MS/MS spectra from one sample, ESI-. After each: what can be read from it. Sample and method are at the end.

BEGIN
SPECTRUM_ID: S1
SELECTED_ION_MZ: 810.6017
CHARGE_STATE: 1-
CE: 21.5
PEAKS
(115.9194, 5)
(158.9744, 14)
(277.2172, 100) [C18H29O2-]
(353.3423, 30) [C23H45O2-]
(550.3882, 7) [C28H57NO7P-]
(810.6019, 56) [C46H85NO8P- (precursor)]
END
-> phosphatidylethanolamine; PE 18:3_23:0; C46H86NO8P; [M-H]-. Retention time: 1206 s.

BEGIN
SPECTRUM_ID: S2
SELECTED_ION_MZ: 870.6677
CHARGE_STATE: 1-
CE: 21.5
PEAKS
(71.0122, 4)
(89.0229, 13)
(101.0228, 7)
(113.0230, 5)
(119.0335, 10)
(179.0548, 7)
(644.5976, 24) [C42H78NO3-]
(662.6079, 9) [C42H80NO4-]
(824.6625, 100) [C48H90NO9-]
END
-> Composition C49H92NO11-; not identified further. Class: Sphingolipids. Estimated probability 1.00. Retention time: 1215 s.

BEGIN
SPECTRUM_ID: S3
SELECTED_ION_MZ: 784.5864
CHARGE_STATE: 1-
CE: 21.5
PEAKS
(279.2328, 100) [C18H31O2-]
(325.3112, 31) [C21H41O2-]
(522.3561, 7) [C26H53NO7P-]
(784.5863, 52) [C44H83NO8P- (precursor)]
END
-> [M-H]- of PE 18:2_21:0, C44H84NO8P (rule-based lipid annotation). Retention time: 1155 s.

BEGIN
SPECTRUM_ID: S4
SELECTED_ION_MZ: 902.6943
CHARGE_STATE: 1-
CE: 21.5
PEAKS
(69.0700, 40) [C5H9-]
(69.0742, 6)
(71.0124, 6)
(89.0229, 18)
(101.0229, 8)
(113.0231, 7)
(119.0337, 15)
(143.0341, 4) [C6H7O4-]
(161.0441, 4)
(179.0556, 13) [C6H11O6-]
(438.3949, 25) [C27H52NO3-]
(676.6272, 4)
(694.6359, 5) [C43H84NO5-]
(856.6875, 100) [C49H94NO10-]
END
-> Composition C50H96NO12-; not identified further. Class: Sphingolipids. Estimated probability 0.99. Retention time: 1203 s.

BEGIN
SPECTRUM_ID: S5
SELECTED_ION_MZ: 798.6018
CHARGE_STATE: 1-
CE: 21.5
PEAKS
(279.2328, 100) [C18H31O2-]
(339.3268, 30) [C22H43O2-]
(536.3720, 7) [C27H55NO7P-]
(798.6020, 50) [C45H85NO8P- (precursor)]
END
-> phosphatidylethanolamine; PE 18:2_22:0; C45H86NO8P; [M-H]-. Retention time: 1219 s.

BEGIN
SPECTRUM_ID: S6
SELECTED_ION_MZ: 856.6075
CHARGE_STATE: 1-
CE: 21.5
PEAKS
(78.9575, 6)
(152.9949, 7) [C3H6O5P-]
(279.2332, 9) [C18H31O2-]
(353.3425, 18) [C23H45O2-]
(415.2253, 13) [C21H36O6P-]
(489.3352, 46) [C26H50O6P-]
(507.3454, 15) [C26H52O7P-]
(769.5752, 100) [C44H82O8P-]
(856.6072, 33) [C47H87NO10P- (precursor)]
END
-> Composition C47H87NO10P-; not identified further. Class: Glycerophospholipids. Estimated probability 0.99. Retention time: 1180 s.

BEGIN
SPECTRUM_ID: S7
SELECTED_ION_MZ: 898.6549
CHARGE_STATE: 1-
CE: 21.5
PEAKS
(277.2172, 70) [C18H29O2-]
(353.3436, 20)
(578.4181, 5) [C30H61NO7P-]
(838.6348, 100) [C48H89NO8P-]
(885.8445, 4)
END
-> Lipid: PC 18:3_23:0 (C49H92NO8P, [M+HCOO]-). Retention time: 1166 s.

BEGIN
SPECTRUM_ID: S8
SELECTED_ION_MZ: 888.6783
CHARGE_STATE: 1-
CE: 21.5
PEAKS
(71.0123, 7)
(89.0229, 23)
(101.0229, 11)
(113.0230, 8)
(119.0336, 17)
(143.0339, 4) [C6H7O4-]
(161.0444, 5)
(179.0552, 14) [C6H11O6-]
(383.3524, 4) [C24H47O3-]
(438.3951, 34) [C27H52NO3-]
(662.6100, 4) [C42H80NO4-]
(680.6201, 5) [C42H82NO5-]
(842.6724, 100) [C48H92NO10-]
END
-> Composition C49H94NO12-; not identified further. Class: Sphingolipids. Estimated probability 0.99. Retention time: 1158 s.

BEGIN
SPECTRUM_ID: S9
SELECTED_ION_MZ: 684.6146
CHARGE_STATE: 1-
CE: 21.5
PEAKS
(70.9584, 6)
(638.6091, 100) [C40H80NO4-]
END
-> Composition C41H82NO6-; not identified further. Estimated probability 1.00. Retention time: 1212 s.

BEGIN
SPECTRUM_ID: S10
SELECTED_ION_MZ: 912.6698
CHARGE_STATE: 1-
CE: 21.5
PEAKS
(219.2576, 5)
(277.2171, 70) [C18H29O2-]
(367.3595, 23)
(592.4320, 7)
(852.6486, 100) [C49H91NO8P-]
END
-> Fragments are those of a phosphatidylcholine. Mass fits PC 18:3_24:0, C50H94NO8P, as [M+HCOO]-. Retention time: 1231 s.

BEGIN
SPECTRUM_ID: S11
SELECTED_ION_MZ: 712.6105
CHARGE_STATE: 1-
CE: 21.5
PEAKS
(74.0687, 5)
(666.6042, 100) [C41H80NO5-]
END
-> Composition C42H82NO7-; not identified further. Estimated probability 0.97. Retention time: 1144 s.

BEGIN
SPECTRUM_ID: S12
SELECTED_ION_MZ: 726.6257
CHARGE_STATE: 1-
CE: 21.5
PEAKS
(680.6199, 100) [C42H82NO5-]
END
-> Composition C43H84NO7-; not identified further. Class: Sphingolipids. Estimated probability 1.00. Retention time: 1241 s.

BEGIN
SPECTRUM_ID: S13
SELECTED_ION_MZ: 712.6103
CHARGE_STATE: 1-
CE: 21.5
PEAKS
(74.0686, 5)
(88.9084, 4)
(369.3375, 5) [C23H45O3-]
(380.3760, 4)
(666.4222, 6)
(666.6044, 100) [C41H80NO5-]
END
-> Composition C42H82NO7-; not identified further. Class: Sphingolipids. Estimated probability 1.00. Retention time: 1178 s.

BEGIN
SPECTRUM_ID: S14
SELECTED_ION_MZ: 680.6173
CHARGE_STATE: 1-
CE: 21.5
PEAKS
(74.0550, 1)
(131.8892, 1)
(179.0054, 1)
(370.3203, 1)
(382.3692, 1) [C24H48NO2-]
(383.3527, 8) [C24H47O3-]
(408.3815, 1)
(426.3951, 3) [C26H52NO3-]
(438.3935, 2)
(497.5647, 1)
(662.6124, 1)
(680.6199, 100) [C42H82NO5- (precursor)]
END
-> Likely formula C42H83NO5 ([M-H]-, ion C42H82NO5-). Class: Sphingolipids. Estimated probability 0.94. Retention time: 1242 s.

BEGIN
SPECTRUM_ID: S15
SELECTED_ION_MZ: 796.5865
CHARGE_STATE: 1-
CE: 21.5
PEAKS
(277.2172, 100) [C18H29O2-]
(339.3267, 29) [C22H43O2-]
(536.3717, 6) [C27H55NO7P-]
(796.5860, 52) [C45H83NO8P- (precursor)]
END
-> [M-H]- of PE 18:3_22:0, C45H84NO8P (rule-based lipid annotation). Retention time: 1136 s.

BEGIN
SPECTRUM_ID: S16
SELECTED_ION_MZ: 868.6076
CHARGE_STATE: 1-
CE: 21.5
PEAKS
(78.9576, 6)
(152.9947, 6)
(277.2172, 9) [C18H29O2-]
(367.3590, 12) [C24H47O2-]
(413.2110, 11) [C28H29O3-]
(503.3508, 44) [C27H52O6P-]
(521.3611, 16) [C27H54O7P-]
(781.5754, 100) [C45H82O8P-]
(868.6105, 32) [C48H87NO10P- (precursor)]
END
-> Likely formula C48H88NO10P ([M-H]-, ion C48H87NO10P-). Class: Glycerophospholipids. Estimated probability 1.00. Retention time: 1169 s.

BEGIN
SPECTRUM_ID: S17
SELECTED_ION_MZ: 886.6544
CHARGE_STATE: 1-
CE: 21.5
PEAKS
(279.2328, 70) [C18H31O2-]
(339.3266, 21) [C22H43O2-]
(564.4034, 6) [C29H59NO7P-]
(826.6333, 100) [C47H89NO8P-]
END
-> phosphatidylcholine; PC 18:2_22:0; C48H92NO8P; [M+HCOO]-. Retention time: 1185 s.

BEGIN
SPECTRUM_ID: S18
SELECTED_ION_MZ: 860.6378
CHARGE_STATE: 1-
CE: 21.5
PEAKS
(67.0009, 4)
(88.9596, 5)
(148.0270, 4)
(281.2484, 70) [C18H33O2-]
(311.2966, 24)
(320.0144, 4)
(411.2270, 4)
(431.1912, 5)
(511.2432, 4)
(536.3764, 5)
(621.4321, 5)
(690.6913, 4)
(800.6181, 100) [C45H87NO8P-]
END
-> Head-group and chain ions give phosphatidylcholine: PC 18:1_20:0, C46H90NO8P, [M+HCOO]-. Retention time: 1141 s.

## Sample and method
Organism or sample type: Solanum lycopersicum
Acquired on: Thermo Q Exactive Plus Orbitrap
Study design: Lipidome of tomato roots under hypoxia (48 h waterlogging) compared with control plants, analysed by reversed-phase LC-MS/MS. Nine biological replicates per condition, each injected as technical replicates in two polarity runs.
Strain: Moneymaker
Treatment: hypoxia (48 h waterlogging)
Method: C30 reversed phase, negative mode
Extract: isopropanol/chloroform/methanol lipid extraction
Material: roots
Project: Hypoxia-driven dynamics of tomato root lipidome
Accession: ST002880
